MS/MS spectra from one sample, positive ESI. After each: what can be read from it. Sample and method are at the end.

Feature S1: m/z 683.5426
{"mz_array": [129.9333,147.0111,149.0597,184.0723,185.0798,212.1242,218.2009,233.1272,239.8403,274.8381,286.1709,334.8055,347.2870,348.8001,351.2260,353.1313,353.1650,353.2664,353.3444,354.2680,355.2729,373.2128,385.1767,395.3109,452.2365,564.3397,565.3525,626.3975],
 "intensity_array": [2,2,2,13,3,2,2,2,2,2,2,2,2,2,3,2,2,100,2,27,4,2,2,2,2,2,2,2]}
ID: Ion formula C38H76NaO8+; adduct and structure open. Retention time: 501 s.

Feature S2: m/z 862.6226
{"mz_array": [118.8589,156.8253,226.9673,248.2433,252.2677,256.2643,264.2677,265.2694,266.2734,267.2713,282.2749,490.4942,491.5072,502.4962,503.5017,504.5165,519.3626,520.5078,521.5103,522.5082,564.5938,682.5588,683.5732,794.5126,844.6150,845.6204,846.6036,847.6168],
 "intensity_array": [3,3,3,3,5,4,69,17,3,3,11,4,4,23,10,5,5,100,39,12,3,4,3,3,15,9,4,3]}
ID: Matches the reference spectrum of Hex2Cer 18:1;O2/16:0: C46H87NO13, ion [M+H]+. Retention time: 623 s.
Peak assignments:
- 252.2677 C17H34N+
- 256.2643 C16H34NO+
- 264.2677 C18H34N+
- 502.4962 C34H64NO+
- 504.5165 C34H66NO+
- 520.5078 C34H66NO2+
- 682.5588 C40H76NO7+
- 844.6150 C46H86NO12+ (loss of H2O)

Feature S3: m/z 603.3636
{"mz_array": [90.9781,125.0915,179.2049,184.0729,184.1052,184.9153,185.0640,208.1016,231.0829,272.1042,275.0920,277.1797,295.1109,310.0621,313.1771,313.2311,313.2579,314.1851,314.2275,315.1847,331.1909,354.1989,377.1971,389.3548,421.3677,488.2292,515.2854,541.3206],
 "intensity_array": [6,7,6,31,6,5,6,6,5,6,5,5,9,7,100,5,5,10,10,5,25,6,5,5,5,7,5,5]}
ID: Unknown. Retention time: 502 s.

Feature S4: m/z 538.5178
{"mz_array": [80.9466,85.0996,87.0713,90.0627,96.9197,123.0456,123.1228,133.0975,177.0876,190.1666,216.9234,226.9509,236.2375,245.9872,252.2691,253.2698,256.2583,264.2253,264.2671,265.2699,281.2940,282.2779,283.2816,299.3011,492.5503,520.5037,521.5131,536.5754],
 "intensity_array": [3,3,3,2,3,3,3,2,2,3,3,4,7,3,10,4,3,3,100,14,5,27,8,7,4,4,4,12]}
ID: Lipid: Cer 18:1;O2/16:0 (C34H67NO3, [M+H]+). Retention time: 749 s.
Peak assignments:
- 236.2375 C16H30N+
- 252.2691 C17H34N+
- 264.2671 C18H34N+
- 282.2779 C18H36NO+

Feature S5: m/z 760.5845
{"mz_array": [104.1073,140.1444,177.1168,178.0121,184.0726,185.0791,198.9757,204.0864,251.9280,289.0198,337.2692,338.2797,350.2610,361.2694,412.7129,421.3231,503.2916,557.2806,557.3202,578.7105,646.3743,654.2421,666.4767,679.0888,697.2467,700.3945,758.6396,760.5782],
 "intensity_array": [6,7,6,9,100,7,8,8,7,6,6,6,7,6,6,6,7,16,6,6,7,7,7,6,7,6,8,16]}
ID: phosphatidylcholine; PC 34:1; C42H82NO8P; [M+H]+. Sum composition; the individual chains are not resolved. Retention time: 465 s.
Peak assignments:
- 104.1073 C5H14NO+
- 140.1444 C9H18N+
- 178.0121 CH9NO7P+
- 204.0864 C8H14NO5+
- 338.2797 C17H41NO3P+
- 760.5782 precursor

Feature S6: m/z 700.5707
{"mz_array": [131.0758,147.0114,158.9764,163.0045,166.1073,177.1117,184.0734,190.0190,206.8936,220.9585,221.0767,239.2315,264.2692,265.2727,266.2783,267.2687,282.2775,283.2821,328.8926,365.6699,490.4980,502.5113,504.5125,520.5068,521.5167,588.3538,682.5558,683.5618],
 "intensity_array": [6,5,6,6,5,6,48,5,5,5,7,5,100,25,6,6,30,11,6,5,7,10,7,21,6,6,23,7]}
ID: Head-group and chain ions give hexosylceramide: HexCer 18:1;O2/16:0, C40H77NO8, [M+H]+. Retention time: 651 s.
Peak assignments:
- 166.1073 C6H16NO4+
- 264.2692 C18H34N+
- 267.2687 C18H35O+
- 282.2775 C18H36NO+
- 490.4980 C33H64NO+
- 504.5125 C34H66NO+
- 520.5068 C34H66NO2+

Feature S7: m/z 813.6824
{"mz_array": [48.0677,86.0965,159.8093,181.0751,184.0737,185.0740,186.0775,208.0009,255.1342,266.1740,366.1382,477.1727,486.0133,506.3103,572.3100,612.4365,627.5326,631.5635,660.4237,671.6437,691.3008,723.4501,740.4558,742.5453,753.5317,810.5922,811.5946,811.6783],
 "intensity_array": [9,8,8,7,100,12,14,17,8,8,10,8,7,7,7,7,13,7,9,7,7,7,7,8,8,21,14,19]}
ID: SM 42:2;O2, C47H93N2O6P, [M+H]+; sphingomyelin by its class-specific fragments. Only the total of carbons and double bonds is known. Retention time: 528 s.
Peak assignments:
- 86.0965 C5H12N+
- 181.0751 C12H9N2+
- 208.0009 C5H7NO6P+
- 266.1740 C15H24NO3+

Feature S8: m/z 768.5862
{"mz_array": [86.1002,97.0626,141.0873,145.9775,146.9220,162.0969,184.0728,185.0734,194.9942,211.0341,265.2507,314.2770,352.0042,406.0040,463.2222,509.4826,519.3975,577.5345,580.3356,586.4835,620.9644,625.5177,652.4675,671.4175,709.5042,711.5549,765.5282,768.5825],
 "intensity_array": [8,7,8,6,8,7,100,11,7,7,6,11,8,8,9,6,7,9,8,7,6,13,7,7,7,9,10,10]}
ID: Lipid: PC O-36:4 (C44H82NO7P, [M+H]+). Retention time: 490 s.
Peak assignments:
- 265.2507 C18H33O+
- 519.3975 C32H56O3P+
- 586.4835 C37H64NO4+
- 652.4675 C37H67NO6P+
- 768.5825 precursor

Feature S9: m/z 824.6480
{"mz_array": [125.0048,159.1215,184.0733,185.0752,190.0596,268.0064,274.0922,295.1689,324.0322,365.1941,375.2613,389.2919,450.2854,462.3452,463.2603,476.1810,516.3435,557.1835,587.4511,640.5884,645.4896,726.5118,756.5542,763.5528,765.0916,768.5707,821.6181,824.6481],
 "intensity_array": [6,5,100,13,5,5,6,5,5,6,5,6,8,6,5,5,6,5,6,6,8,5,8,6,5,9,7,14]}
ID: ether phosphatidylcholine; PC O-40:4; C48H90NO7P; [M+H]+. Retention time: 528 s.
Peak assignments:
- 516.3435 C27H51NO6P+
- 645.4896 C36H70O7P+
- 824.6481 precursor

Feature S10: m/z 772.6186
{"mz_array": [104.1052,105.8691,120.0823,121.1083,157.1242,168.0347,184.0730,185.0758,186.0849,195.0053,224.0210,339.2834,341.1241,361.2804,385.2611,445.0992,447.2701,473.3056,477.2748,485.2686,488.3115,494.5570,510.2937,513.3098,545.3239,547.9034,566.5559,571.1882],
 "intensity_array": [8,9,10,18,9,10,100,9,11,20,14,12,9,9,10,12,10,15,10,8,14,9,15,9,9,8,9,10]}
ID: [M+H]+ of PC O-36:2, C44H86NO7P (rule-based lipid annotation). Retention time: 455 s.
Peak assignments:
- 195.0053 C5H8O6P+
- 473.3056 C25H46O6P+
- 488.3115 C25H47NO6P+

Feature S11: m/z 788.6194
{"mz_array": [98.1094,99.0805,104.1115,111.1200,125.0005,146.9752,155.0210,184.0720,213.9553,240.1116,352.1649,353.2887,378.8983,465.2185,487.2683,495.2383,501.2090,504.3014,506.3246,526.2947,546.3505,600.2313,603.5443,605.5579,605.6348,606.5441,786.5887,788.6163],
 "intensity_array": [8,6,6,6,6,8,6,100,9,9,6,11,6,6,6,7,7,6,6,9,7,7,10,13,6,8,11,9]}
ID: Level 3: PC 36:1 | C44H86NO8P | [M+H]+. Retention time: 441 s.
Peak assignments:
- 99.0805 C6H11O+
- 125.0005 C2H6O4P+
- 506.3246 C25H49NO7P+
- 603.5443 C36H76O4P+
- 606.5441 C38H72NO4+
- 788.6163 precursor

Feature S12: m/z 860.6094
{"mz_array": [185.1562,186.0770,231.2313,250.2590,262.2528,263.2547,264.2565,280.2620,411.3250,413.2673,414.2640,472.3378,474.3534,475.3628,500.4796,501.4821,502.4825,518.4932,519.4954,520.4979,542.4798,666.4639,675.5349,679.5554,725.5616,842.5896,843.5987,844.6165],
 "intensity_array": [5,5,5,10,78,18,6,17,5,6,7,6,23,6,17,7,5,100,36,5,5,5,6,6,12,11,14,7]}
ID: Likely formula C46H85NO13 ([M+H]+, ion C46H86NO13+). Likely class: Sphingolipids. Retention time: 583 s.
Peak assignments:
- 186.0770 C8H12NO4+
- 231.2313 C14H31O2+
- 262.2528 C18H32N+
- 280.2620 C18H34NO+
- 411.3250 C28H43O2+
- 413.2673 C26H37O4+
- 414.2640 C25H36NO4+
- 475.3628 C26H51O7+
- 518.4932 C34H64NO2+
- 542.4798 C32H64NO5+

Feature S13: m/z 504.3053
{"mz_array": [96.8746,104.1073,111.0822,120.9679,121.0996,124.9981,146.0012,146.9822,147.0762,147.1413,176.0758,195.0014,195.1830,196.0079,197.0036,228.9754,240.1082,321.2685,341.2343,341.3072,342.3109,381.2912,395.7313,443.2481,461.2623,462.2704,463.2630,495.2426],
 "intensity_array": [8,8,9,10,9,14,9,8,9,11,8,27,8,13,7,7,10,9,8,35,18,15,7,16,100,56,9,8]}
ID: Ion formula C23H48NNaO7P+; adduct and structure open. Retention time: 437 s.
Peak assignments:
- 104.1073 C5H14NO+
- 120.9679 C2H2O4P+
- 146.0012 C4H5NO3P+
- 146.9822 C2H5NaO4P+
- 195.0014 C3H9NaO6P+
- 341.3072 C21H41O3+
- 461.2623 C21H43NaO7P+ (loss of C2H5N)

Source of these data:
Source: Homo sapiens
Instrument: maXis
Preparation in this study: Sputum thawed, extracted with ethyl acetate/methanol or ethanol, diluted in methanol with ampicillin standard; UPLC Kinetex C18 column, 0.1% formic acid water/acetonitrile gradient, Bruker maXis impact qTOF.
Material: sputum
Method: C18 reversed-phase, positive ESI, maXis qTOF
Dataset: Cross Sectional CF Sputum Samples
